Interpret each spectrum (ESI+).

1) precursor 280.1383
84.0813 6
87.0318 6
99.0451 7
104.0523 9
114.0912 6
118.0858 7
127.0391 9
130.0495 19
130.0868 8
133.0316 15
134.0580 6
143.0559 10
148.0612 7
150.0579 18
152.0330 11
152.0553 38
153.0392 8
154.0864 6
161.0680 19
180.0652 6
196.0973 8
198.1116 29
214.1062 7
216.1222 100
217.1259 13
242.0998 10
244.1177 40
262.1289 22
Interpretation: Ion C11H22NO7+, likely [M+H]+ of C11H21NO7; structure open. RT 22 s.
Structure candidates for C11H21NO7 [M+H]+, most likely first: CC(C)C(NC(C=O)C(O)C(O)C(O)CO)C(=O)O: 0.18; CC(C)C(NCC(=O)C(O)C(O)C(O)CO)C(=O)O: 0.13; N-(1-Deoxy-1-fructosyl)valine, CC(C)C(NCC1(O)OC(CO)C(O)C1O)C(=O)O: 0.09; N-(1-deoxy-fructopyranos-1-yl)-valine betaine, CC(C)C(NCC1(O)OCC(O)C(O)C1O)C(=O)O: 0.05; something else: 0.55
Annotated peaks: 84.0813: C5H10N+; 99.0451: C5H7O2+; 114.0912: C6H12NO+; 118.0858: C5H12NO2+; 127.0391: C6H7O3+; 130.0495: C5H8NO3+; 130.0868: C6H12NO2+; 134.0580: C8H8NO+; 148.0612: C5H10NO4+; 152.0330: C7H6NO3+; 152.0553: C4H10NO5+; 153.0392: C4H9O6+; 154.0864: C8H12NO2+; 180.0652: C9H10NO3+; 196.0973: C10H14NO3+; 198.1116: C10H16NO3+; 214.1062: C10H16NO4+; 216.1222: C10H18NO4+; 244.1177: C11H18NO5+; 262.1289: C11H20NO6+

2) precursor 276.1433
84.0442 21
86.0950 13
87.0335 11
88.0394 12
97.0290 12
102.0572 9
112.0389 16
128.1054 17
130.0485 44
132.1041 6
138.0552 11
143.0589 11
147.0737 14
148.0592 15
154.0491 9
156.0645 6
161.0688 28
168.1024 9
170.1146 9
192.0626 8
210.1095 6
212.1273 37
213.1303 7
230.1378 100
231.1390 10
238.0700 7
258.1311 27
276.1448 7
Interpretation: The ion is C12H22NO6+. Likely class: Carboxylic acids and derivatives. RT 24 s.
Structure candidates for C12H23NO7 [M+H-H2O]+, most likely first: CC(C)CC(NCC(=O)C(O)C(O)C(O)CO)C(=O)O: 0.17; CC(C)CC(NC(C=O)C(O)C(O)C(O)CO)C(=O)O: 0.16; something else: 0.67
Annotated peaks: 84.0442: C4H6NO+; 86.0950: C5H12N+; 88.0394: C3H6NO2+; 97.0290: C5H5O2+; 112.0389: C5H6NO2+; 128.1054: C7H14NO+; 130.0485: C5H8NO3+; 138.0552: C7H8NO2+; 148.0592: C5H10NO4+; 156.0645: C7H10NO3+; 168.1024: C9H14NO2+; 212.1273: C11H18NO3+; 230.1378: C11H20NO4+; 258.1311: C12H20NO5+; 276.1448: C12H22NO6+ (precursor)

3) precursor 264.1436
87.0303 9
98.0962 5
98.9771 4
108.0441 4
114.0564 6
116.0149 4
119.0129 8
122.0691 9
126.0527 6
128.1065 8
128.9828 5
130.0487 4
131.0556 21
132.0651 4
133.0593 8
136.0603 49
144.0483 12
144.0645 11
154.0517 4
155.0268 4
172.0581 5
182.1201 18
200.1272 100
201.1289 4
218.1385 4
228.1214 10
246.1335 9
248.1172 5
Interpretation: The ion is C11H22NO6+. Likely class: Carboxylic acids and derivatives. RT 28 s.
Structure candidates for C11H21NO6 [M+H]+, most likely first: CC(C)CC(NCC(=O)C(O)C(O)CO)C(=O)O: 0.28; CC(C)CC(NCC1(O)OCC(O)C1O)C(=O)O (in silico): 0.13; something else: 0.59
Annotated peaks: 98.0962: C6H12N+; 108.0441: C6H6NO+; 114.0564: C5H8NO2+; 128.1065: C7H14NO+; 128.9828: C4HO5+; 132.0651: C5H10NO3+; 136.0603: C4H10NO4+; 144.0645: C6H10NO3+; 200.1272: C10H18NO3+; 228.1214: C11H18NO4+; 246.1335: C11H20NO5+

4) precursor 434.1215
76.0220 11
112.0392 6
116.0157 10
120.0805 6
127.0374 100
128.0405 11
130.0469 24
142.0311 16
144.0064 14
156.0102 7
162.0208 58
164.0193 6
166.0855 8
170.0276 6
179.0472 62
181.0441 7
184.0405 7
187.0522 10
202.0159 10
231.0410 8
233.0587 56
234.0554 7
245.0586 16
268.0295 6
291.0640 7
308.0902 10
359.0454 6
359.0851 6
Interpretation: Ion C16H24N3O9S+, likely [M+H]+ of C16H23N3O9S; structure open. Likely class: Carboxylic acids and derivatives. RT 35 s.
Annotated peaks: 76.0220: C2H6NS+; 112.0392: C5H6NO2+; 116.0157: C4H6NOS+; 120.0805: C8H10N+; 142.0311: C6H8NOS+; 156.0102: C6H6NO2S+; 162.0208: C5H8NO3S+; 164.0193: C4H6NO6+; 166.0855: C9H12NO2+; 202.0159: C7H8NO4S+; 359.0454: C14H15O9S+

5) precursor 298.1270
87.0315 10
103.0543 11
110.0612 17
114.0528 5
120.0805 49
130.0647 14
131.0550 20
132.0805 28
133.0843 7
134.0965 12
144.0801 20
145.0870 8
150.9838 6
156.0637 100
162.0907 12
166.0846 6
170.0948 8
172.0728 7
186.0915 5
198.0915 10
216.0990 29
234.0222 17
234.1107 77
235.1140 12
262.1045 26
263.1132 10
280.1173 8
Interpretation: Ion C14H20NO6+, likely [M+H]+ of C14H19NO6; structure open. Likely class: Carboxylic acids and derivatives. RT 36 s.
Structure candidates for C14H19NO6 [M+H]+, most likely first: O=C(O)C(Cc1ccccc1)NCC1(O)OCC(O)C1O: 0.28; O=CC(NC(Cc1ccccc1)C(=O)O)C(O)C(O)CO (in silico): 0.05; O=C(O)C(Cc1ccccc1)N=CC(O)C(O)C(O)CO (in silico): 0.03; something else: 0.64
Annotated peaks: 103.0543: C8H7+; 110.0612: C6H8NO+; 120.0805: C8H10N+; 130.0647: C9H8N+; 132.0805: C9H10N+; 134.0965: C9H12N+; 144.0801: C10H10N+; 145.0870: C7H13O3+; 156.0637: C7H10NO3+; 162.0907: C10H12NO+; 166.0846: C9H12NO2+; 170.0948: C12H12N+; 186.0915: C12H12NO+; 198.0915: C13H12NO+; 234.1107: C13H16NO3+; 262.1045: C14H16NO4+; 280.1173: C14H18NO5+

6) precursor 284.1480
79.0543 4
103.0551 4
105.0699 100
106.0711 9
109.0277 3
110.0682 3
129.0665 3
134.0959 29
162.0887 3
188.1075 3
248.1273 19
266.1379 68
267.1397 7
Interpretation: Ion C14H22NO5+, likely [M+H]+ of C14H21NO5; structure open. RT 45 s.
Structure candidates for C14H21NO5 [M+H]+, most likely first: 3,4,5,6-tetrahydroxy-2-(2-phenylethylamino)hexanal, O=CC(NCCc1ccccc1)C(O)C(O)C(O)CO: 0.14; OCC1OC(O)(CNCCc2ccccc2)C(O)C1O (in silico): 0.05; OC1COC(O)(CNCCc2ccccc2)C(O)C1O (in silico): 0.05; OCC1(O)OC(CNCCc2ccccc2)C(O)C1O: 0.03; something else: 0.73
Annotated peaks: 79.0543: C6H7+; 105.0699: C8H9+; 134.0959: C9H12N+; 248.1273: C14H18NO3+; 266.1379: C14H20NO4+

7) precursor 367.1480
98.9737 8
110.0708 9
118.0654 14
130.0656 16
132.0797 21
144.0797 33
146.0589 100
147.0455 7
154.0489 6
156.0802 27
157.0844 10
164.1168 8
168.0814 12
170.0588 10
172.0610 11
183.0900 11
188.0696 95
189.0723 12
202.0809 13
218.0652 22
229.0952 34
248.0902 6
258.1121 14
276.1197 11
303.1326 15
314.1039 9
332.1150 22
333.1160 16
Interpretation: C17H22N2O7, [M+H]+: 1-beta-D-Glucopyranosyl-L-tryptophan or an isomer (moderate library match). C(c1cn(C2OC(CO)C(O)C(O)C2O)c2ccccc12)C(N)C(=O)O. (Nucleosides, nucleotides, and analogues > Nucleoside and nucleotide analogues). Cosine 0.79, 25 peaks. RT 53 s.
Annotated peaks: 118.0654: C8H8N+; 130.0656: C9H8N+; 132.0797: C9H10N+; 144.0797: C10H10N+; 146.0589: C9H8NO+; 154.0489: C7H8NO3+; 156.0802: C11H10N+; 168.0814: C12H10N+; 170.0588: C11H8NO+; 172.0610: C7H10NO4+; 183.0900: C12H11N2+; 188.0696: C11H10NO2+; 218.0652: C8H12NO6+; 229.0952: C13H13N2O2+; 258.1121: C15H16NO3+; 303.1326: C16H19N2O4+; 314.1039: C17H16NO5+; 332.1150: C17H18NO6+

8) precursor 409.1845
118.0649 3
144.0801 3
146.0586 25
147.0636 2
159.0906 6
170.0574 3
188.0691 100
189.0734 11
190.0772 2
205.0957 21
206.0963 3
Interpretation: The ion is C22H25N4O4+. Likely class: Indoles and derivatives. RT 58 s.
Structure candidates for C11H12N2O2 [2M+H]+, most likely first: Tryptophan, NC(Cc1c[nH]c2ccccc12)C(=O)O: 0.30; something else: 0.70
Annotated peaks: 159.0906: C10H11N2+; 188.0691: C11H10NO2+; 205.0957: C11H13N2O2+

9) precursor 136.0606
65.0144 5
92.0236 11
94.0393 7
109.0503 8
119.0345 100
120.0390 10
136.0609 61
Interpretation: The ion is C5H6N5+. Likely class: Imidazopyrimidines. RT 68 s.
Annotated peaks: 65.0144: C3HN2+; 92.0236: C4H2N3+; 94.0393: C4H4N3+; 109.0503: C4H5N4+; 119.0345: C5H3N4+; 136.0609: C5H6N5+ (precursor)

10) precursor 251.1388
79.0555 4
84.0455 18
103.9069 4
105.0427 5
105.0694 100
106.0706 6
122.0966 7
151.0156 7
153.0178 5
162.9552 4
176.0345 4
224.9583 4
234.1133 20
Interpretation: Ion C13H19N2O3+, likely [M+H]+ of C13H18N2O3; structure open. Likely class: Carboxylic acids and derivatives. RT 131 s.
Structure candidates for C13H18N2O3 [M+H]+, most likely first: 2-amino-5-oxo-5-(2-phenylethylamino)pentanoic acid, NC(CCC(=O)NCCc1ccccc1)C(=O)O (in silico): 0.23; something else: 0.77
Annotated peaks: 79.0555: C6H7+; 84.0455: C4H6NO+; 105.0694: C8H9+; 122.0966: C8H12N+; 234.1133: C13H16NO3+

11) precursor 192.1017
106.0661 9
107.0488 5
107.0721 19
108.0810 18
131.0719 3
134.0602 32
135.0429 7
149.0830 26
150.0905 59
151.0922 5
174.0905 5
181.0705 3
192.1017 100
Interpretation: The ion is C11H14NO2+. Likely class: Pyridines and derivatives. RT 165 s.
Annotated peaks: 106.0661: C7H8N+; 107.0488: C7H7O+; 108.0810: C7H10N+; 134.0602: C8H8NO+; 135.0429: C8H7O2+; 150.0905: C9H12NO+; 174.0905: C11H12NO+; 192.1017: C11H14NO2+ (precursor)

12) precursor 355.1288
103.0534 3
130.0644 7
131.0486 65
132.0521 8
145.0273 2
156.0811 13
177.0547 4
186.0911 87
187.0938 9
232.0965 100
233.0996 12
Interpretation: The ion is C19H19N2O5+. Likely class: Carboxylic acids and derivatives. RT 183 s.
Structure candidates for C19H19N2O5 [M]+, most likely first: O=C(C=Cc1ccccc1)NC(CC[n+]1cccc(C(=O)O)c1)C(=O)O (in silico): 0.21; something else: 0.79
Annotated peaks: 130.0644: C9H8N+; 131.0486: C9H7O+; 156.0811: C11H10N+; 186.0911: C12H12NO+; 232.0965: C13H14NO3+

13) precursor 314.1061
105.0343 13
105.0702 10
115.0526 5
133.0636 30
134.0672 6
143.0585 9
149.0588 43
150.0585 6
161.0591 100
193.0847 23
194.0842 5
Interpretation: The ion is C14H20NO5S+. RT 187 s.
Annotated peaks: 105.0343: C7H5O+; 105.0702: C8H9+; 115.0526: C9H7+; 133.0636: C9H9O+; 149.0588: C9H9O2+; 150.0585: C5H12NO2S+; 161.0591: C10H9O2+; 193.0847: C11H13O3+; 194.0842: C7H16NO3S+

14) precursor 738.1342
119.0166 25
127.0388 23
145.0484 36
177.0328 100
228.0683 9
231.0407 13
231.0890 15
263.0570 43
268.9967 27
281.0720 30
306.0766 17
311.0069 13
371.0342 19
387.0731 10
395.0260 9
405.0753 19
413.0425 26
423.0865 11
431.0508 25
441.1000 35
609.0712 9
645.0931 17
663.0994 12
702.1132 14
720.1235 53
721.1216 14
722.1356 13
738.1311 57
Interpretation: Ion C25H31F3NO21+; neutral C25H30F3NO21, RDBE 10; structure open. RT 212 s.
Annotated peaks: 231.0407: C14H6F3+; 413.0425: C9H17O18+; 663.0994: C23H26F3O19+; 702.1132: C25H27F3NO19+; 720.1235: C25H29F3NO20+; 738.1311: C25H31F3NO21+ (precursor)

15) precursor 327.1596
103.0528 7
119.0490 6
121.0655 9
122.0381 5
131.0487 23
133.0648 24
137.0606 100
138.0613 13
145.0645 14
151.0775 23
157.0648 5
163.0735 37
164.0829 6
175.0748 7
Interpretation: The ion is C20H23O4+. RT 221 s.
Annotated peaks: 103.0528: C8H7+; 119.0490: C8H7O+; 121.0655: C8H9O+; 131.0487: C9H7O+; 133.0648: C9H9O+; 137.0606: C8H9O2+; 145.0645: C10H9O+; 157.0648: C11H9O+; 163.0735: C10H11O2+; 175.0748: C11H11O2+

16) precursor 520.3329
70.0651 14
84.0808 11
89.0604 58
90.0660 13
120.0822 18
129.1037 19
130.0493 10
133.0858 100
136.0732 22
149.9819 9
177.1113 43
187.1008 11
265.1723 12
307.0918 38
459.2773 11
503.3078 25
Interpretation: Best structure, with high confidence: undecaethylene glycol, OCCOCCOCCOCCOCCOCCOCCOCCOCCOCCOCCO (C22H46O12, [M+NH4]+). RT 224 s.
Structure candidates for C22H46O12 [M+NH4]+, most likely first: undecaethylene glycol, OCCOCCOCCOCCOCCOCCOCCOCCOCCOCCOCCO: 0.90; something else: 0.10
Annotated peaks: 89.0604: C4H9O2+ from *CCOCCO; 133.0858: C6H13O3+ from *CCOCCOCCO; 177.1113: C8H17O4+ from *CCOCCOCCOCCO; 459.2773: C20H43O11+ from *OCCOCCOCCOCCOCCOCCOCCOCCOCCOCCO; 503.3078: C22H47O12+

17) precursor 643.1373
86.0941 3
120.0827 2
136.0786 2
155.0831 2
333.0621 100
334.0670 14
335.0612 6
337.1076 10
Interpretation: The ion is C24H28N8NaO8S2+. RT 264 s.

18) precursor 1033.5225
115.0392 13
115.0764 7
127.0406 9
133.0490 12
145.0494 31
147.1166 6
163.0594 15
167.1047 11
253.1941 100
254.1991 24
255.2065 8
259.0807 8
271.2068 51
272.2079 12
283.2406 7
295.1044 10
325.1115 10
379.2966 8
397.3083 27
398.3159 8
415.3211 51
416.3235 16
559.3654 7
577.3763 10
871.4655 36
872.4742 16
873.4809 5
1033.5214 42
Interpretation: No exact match. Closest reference: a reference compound, CC1CCC2(OC1)OC1CC3C4CCC5CC(OC6OC(CO)C(OC7OC(COC8OCC(O)C(O)C8O)C(OC8OC(CO)C(O)C(O)C8O)C(O)C7O)C(O)C6O)CCC5(C)C4CCC3(C)C1C2C ([M+H]+ 1035.5371), shifted by -2.0157 (-H2). So [M+H]+ of C50H80O22. The link is tentative. RT 269 s.
Annotated peaks: 115.0392: C5H7O3+; 115.0764: C6H11O2+; 127.0406: C6H7O3+; 133.0490: C5H9O4+; 145.0494: C6H9O4+; 147.1166: C11H15+; 163.0594: C6H11O5+; 253.1941: C19H25+; 259.0807: C11H15O7+; 271.2068: C19H27O+; 283.2406: C21H31+; 295.1044: C11H19O9+; 325.1115: C12H21O10+; 397.3083: C27H41O2+; 415.3211: C27H43O3+; 577.3763: C33H53O8+; 1033.5214: C50H81O22+ (precursor)

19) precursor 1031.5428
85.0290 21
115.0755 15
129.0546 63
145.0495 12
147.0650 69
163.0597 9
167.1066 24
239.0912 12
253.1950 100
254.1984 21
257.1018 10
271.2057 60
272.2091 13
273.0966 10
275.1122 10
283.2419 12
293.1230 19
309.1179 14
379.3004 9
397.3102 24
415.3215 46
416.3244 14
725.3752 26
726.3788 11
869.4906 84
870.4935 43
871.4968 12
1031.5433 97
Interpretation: The ion is C51H83O21+. Likely class: Steroids and steroid derivatives. RT 278 s.
Annotated peaks: 85.0290: C4H5O2+; 115.0755: C6H11O2+; 129.0546: C6H9O3+; 145.0495: C6H9O4+; 147.0650: C6H11O4+; 163.0597: C6H11O5+; 167.1066: C10H15O2+; 239.0912: C12H15O5+; 253.1950: C19H25+; 257.1018: C12H17O6+; 271.2057: C19H27O+; 273.0966: C12H17O7+; 275.1122: C12H19O7+; 283.2419: C21H31+; 293.1230: C12H21O8+; 309.1179: C12H21O9+; 397.3102: C27H41O2+; 415.3215: C27H43O3+; 1031.5433: C51H83O21+ (precursor)

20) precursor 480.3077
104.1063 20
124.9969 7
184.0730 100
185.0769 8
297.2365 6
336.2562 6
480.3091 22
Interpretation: Lipid: LPC 15:1 (C23H46NO7P, [M+H]+). RT 384 s.
Annotated peaks: 104.1063: C5H14NO+; 184.0730: C5H15NO4P+; 480.3091: C23H47NO7P+ (precursor)

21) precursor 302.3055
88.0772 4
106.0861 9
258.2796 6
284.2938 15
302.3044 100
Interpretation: The ion is C18H40NO2+. RT 386 s.
Annotated peaks: 258.2796: C16H36NO+; 284.2938: C18H38NO+; 302.3044: C18H40NO2+ (precursor)

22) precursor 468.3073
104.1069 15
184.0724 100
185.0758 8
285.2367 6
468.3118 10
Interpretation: The ion is C22H47NO7P+. Likely class: Glycerophospholipids. RT 386 s.
Annotated peaks: 104.1069: C5H14NO+; 184.0724: C5H15NO4P+; 468.3118: C22H47NO7P+ (precursor)

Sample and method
Source given for the study: food metagenome
MS platform: maXis
Preparation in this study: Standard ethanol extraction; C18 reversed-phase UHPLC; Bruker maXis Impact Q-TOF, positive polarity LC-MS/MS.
Run details: treatment: raw; material: white asparagus; method: C18 RP-UHPLC, positive mode, maXis Impact; extract: ethanol
Dataset: GFOP - Food - Plate12 fruit vegetable
